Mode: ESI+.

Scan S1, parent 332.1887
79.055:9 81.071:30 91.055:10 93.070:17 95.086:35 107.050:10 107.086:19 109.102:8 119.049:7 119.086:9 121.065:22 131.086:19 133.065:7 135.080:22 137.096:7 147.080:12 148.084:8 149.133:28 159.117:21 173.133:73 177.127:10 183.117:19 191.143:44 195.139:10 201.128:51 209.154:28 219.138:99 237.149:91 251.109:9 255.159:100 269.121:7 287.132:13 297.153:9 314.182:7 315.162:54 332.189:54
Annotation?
The ion is C16H30NO4S+. Confidence 0.90. It comes off at 4.0 min.

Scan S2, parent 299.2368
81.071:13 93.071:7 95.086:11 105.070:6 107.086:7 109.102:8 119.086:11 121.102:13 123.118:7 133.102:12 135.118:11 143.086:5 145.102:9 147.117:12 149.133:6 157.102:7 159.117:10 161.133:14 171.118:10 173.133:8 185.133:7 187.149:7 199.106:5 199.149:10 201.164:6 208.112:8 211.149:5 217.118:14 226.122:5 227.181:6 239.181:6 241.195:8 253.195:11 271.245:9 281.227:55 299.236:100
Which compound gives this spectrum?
The ion is C21H31O+. Class: Steroids and steroid derivatives. Confidence 1.00. It comes off at 4.5 min.

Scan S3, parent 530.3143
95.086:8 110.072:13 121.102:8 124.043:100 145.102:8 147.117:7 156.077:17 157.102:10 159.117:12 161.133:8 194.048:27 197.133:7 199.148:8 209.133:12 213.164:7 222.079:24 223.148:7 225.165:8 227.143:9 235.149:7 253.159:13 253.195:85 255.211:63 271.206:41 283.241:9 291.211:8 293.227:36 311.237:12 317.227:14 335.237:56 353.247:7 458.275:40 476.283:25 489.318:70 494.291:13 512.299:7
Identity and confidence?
Likely formula C27H47NO7S ([M+H]+, ion C27H48NO7S+). Class: Steroids and steroid derivatives. Confidence 0.90. It comes off at 4.5 min.

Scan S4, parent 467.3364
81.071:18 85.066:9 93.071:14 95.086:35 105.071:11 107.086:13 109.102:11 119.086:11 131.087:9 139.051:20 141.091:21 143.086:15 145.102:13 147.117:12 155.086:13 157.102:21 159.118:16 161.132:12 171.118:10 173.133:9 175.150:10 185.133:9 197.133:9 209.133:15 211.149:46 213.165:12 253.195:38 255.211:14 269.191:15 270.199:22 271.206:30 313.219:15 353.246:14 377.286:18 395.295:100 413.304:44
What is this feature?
Likely formula C27H46O6 ([M+H]+, ion C27H47O6+). Class: Steroids and steroid derivatives. Confidence 0.92. It comes off at 4.5 min.
Possible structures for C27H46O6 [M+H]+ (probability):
0.11 CC(CCCC(C)C1C(O)CC2C3C(O)CC4CC(O)CCC4(C)C3CC(O)C21C)C(=O)O
0.07 CC(CCC(O)C(C)C1C(O)CC2C3C(O)CC4CC(O)CCC4(C)C3CCC21C)C(=O)O
0.04 CC(CCC(O)C(C)C1CCC2C3C(O)CC4CC(O)CCC4(C)C3CC(O)C12C)C(=O)O
0.78 not listed

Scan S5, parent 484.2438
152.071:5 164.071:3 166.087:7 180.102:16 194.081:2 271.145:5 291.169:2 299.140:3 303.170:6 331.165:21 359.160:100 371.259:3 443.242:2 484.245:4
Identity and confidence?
Likely formula C26H33N3O6 ([M+H]+, ion C26H34N3O6+). Class: Tetrapyrroles and derivatives. Confidence 0.93. It comes off at 4.6 min.

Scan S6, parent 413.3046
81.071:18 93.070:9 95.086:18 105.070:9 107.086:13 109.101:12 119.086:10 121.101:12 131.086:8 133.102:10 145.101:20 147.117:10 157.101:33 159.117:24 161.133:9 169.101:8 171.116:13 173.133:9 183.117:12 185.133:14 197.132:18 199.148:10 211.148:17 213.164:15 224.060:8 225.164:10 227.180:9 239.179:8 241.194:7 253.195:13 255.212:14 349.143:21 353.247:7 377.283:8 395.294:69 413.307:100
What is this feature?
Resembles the [M+H]+ spectrum of 9-acetyl-17-hydroxy-10,14-dimethyl-20-oxahexacyclo[11.9.0.0<2,10>.0<4,9>.0<14, 19>.0<19,21>]docosane (CC(=O)C12CCCCC1CC1C3CC4OC45CC(O)CCC5(C)C3CCC12C, m/z 387.2894); the precursor differs by +C2H2. 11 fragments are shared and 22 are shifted. So [M+H]+ of C27H40O3. The scaffold is a hypothesis. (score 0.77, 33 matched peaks). It comes off at 5.3 min.

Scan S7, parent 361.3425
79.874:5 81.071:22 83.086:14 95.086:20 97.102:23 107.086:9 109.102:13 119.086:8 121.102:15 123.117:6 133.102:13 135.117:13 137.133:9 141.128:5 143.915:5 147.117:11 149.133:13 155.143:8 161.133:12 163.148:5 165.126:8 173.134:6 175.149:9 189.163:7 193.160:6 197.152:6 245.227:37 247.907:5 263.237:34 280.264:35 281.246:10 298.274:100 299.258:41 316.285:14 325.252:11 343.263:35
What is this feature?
The ion is C20H45N2O3+. This ion alone may not settle the call. Confidence 0.94. It comes off at 5.4 min.

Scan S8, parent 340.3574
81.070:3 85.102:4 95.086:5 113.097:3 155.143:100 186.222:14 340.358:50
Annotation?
The ion is C22H46NO+. Confidence 1.00. It comes off at 5.5 min.

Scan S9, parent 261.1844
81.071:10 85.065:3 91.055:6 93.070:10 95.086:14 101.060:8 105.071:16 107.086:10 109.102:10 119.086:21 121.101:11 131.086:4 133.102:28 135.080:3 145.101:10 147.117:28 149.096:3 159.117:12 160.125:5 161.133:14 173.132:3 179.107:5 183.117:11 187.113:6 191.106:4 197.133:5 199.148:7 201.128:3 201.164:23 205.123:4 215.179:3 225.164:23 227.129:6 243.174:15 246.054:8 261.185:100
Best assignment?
The ion is C17H25O2+. Confidence 1.00. It comes off at 5.7 min.

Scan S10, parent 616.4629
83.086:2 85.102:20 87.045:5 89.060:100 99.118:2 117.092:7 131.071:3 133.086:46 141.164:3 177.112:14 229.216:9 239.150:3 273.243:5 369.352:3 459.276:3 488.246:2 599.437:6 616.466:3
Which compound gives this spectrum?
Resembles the [M+NH4]+ spectrum of Polidocanol (CCCCCCCCCCCCOCCOCCOCCOCCOCCOCCOCCOCCOCCO, m/z 600.4681); the precursor differs by +O. (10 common, 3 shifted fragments) That gives C30H62O11 ([M+NH4]+). The formula is firmer than the structure. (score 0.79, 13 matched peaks). It comes off at 6.0 min.

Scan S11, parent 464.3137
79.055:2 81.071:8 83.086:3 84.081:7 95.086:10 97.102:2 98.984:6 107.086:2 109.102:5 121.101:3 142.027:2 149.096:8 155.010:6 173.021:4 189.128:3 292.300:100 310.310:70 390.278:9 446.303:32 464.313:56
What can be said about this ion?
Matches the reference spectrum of LPE O-18:2: C23H46NO6P, ion [M+H]+. (ether lysophosphatidylethanolamine). It comes off at 6.2 min.

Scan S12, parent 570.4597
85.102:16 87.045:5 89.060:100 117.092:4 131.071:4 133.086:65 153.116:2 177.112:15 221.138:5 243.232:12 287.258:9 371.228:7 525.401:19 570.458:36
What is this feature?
Likely formula C29H60O9 ([M+NH4]+, ion C29H64NO9+). Class: Organooxygen compounds. Confidence 0.93. It comes off at 6.3 min.
Possible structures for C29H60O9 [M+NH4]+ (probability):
0.26 CCCCCCCCCCCC(C)OCCOCCOCCOCCOCCOCCOCCOCCO
0.14 CCCCCCCCCCCCCOCCOCCOCCOCCOCCOCCOCCOCCO
0.04 CCCCCCCCCCC(CC)OCCOCCOCCOCCOCCOCCOCCOCCO (in silico)
0.03 CCCCCCC(CCCCCC)OCCOCCOCCOCCOCCOCCOCCOCCO (in silico)
0.53 not listed

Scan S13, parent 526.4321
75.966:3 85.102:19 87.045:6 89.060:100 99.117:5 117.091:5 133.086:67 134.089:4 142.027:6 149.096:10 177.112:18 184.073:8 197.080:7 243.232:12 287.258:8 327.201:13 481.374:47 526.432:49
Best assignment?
Likely formula C27H56O8 ([M+NH4]+, ion C27H60NO8+). Class: Organooxygen compounds. Confidence 0.91. It comes off at 6.4 min.
Possible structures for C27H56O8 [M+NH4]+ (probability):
0.30 CCCCCCCCCCCCCOCCOCCOCCOCCOCCOCCOCCO
0.16 CC(C)CCCCCCCCCCOCCOCCOCCOCCOCCOCCOCCO
0.54 not listed

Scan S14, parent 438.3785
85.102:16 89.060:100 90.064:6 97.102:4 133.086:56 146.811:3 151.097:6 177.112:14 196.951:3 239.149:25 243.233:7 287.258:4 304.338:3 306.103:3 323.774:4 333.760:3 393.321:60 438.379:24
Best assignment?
Likely formula C23H48O6 ([M+NH4]+, ion C23H52NO6+). Class: Organooxygen compounds. Confidence 0.97. It comes off at 6.4 min.
Possible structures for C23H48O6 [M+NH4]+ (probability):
0.44 2-[2-[2-[2-(2-tridecoxyethoxy)ethoxy]ethoxy]ethoxy]ethanol, CCCCCCCCCCCCCOCCOCCOCCOCCOCCO
0.56 not listed

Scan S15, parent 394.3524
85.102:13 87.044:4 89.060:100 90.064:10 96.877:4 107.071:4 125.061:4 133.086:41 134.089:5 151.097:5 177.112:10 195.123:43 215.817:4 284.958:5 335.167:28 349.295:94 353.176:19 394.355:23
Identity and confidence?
Likely formula C21H44O5 ([M+NH4]+, ion C21H48NO5+). Class: Organooxygen compounds. Confidence 0.96. It comes off at 6.4 min.
Possible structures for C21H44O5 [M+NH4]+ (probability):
0.49 2-[2-[2-(2-tridecoxyethoxy)ethoxy]ethoxy]ethanol, CCCCCCCCCCCCCOCCOCCOCCOCCO
0.51 not listed

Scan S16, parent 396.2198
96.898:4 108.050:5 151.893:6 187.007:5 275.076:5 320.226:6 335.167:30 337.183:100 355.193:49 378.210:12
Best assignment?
Level 4: C21H34NO4S+. It comes off at 6.7 min.

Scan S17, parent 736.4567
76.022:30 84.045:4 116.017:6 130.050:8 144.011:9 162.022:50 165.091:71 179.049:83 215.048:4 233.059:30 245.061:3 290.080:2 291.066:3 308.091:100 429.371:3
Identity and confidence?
The ion is C39H66N3O8S+. Confidence 0.96. It comes off at 7.2 min.

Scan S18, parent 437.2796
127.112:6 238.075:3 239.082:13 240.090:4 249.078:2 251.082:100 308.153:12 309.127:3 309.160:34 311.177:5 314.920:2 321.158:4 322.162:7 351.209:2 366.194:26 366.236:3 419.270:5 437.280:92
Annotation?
Likely formula C27H36N2O3 ([M+H]+, ion C27H37N2O3+). Class: Anthracenes. Confidence 0.84. It comes off at 7.5 min.

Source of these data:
Species: Mus musculus
Acquired on: Q Exactive
Preparation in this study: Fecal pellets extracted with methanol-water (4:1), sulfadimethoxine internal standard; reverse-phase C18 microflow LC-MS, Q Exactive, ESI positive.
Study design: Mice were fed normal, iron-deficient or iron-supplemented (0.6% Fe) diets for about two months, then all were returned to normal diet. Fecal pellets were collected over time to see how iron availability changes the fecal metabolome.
Treatment: iron-deficient diet
Diet phase: returned to normal diet
Health: healthy
Method: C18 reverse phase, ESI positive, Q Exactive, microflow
Material: feces
Time: day 82
Extract: methanol-water (4:1)
Study: 09182020 Mouse diet study microflow
